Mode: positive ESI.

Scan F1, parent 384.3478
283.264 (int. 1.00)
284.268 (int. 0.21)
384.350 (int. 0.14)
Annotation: Composition C23H46NO3+; not identified further. RT = 7.1 min.
Annotated peaks: 283.264: C18H35O2+ loss of C5H11NO | 384.350: precursor

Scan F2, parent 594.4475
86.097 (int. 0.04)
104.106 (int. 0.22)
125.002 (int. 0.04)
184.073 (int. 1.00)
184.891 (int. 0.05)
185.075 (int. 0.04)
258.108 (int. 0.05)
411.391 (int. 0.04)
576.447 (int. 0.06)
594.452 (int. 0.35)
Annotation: Lipid: LPC 23:0 (C31H64NO7P, [M+H]+). RT = 8.8 min.
Annotated peaks: 86.097: C5H12N+ | 594.452: precursor

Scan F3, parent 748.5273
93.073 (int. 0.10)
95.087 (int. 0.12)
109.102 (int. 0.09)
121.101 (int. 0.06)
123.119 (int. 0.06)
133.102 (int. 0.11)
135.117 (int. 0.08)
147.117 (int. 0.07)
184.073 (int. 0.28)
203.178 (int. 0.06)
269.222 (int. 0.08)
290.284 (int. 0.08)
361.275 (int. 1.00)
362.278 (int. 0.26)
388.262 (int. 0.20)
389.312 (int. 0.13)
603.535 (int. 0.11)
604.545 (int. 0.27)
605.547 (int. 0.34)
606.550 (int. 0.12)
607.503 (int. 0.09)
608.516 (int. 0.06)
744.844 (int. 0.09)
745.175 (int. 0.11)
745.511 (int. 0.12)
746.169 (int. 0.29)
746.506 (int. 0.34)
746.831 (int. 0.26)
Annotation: Composition C43H75NO7P+; not identified further. Likely class: Glycerophospholipids. RT = 10.2 min.
Annotated peaks: 95.087: C7H11+ | 109.102: C8H13+ | 121.101: C9H13+ | 133.102: C10H13+ | 135.117: C10H15+ | 147.117: C11H15+ | 361.275: C23H37O3+ | 388.262: C20H39NO4P+ | 603.535: C39H71O4+ loss of C4H4NO3P | 604.545: C39H72O4+•

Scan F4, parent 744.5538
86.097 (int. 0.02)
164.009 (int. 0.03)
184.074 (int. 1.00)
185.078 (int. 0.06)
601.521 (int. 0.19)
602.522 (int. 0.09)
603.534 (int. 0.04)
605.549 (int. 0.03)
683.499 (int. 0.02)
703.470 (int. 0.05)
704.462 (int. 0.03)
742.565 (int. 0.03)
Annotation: Composition C41H79NO8P+; not identified further. Likely class: Glycerophospholipids. RT = 8.8 min.
Annotated peaks: 601.521: C39H69O4+ loss of C2H10NO4P

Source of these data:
Source: Mus musculus
Instrument: impact
Preparation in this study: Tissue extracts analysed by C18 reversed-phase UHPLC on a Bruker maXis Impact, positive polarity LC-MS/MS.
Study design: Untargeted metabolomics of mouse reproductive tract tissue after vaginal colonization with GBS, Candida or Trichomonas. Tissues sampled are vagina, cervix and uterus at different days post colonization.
Material: vagina
Method: C18 RP-UHPLC positive maXis Impact
Repository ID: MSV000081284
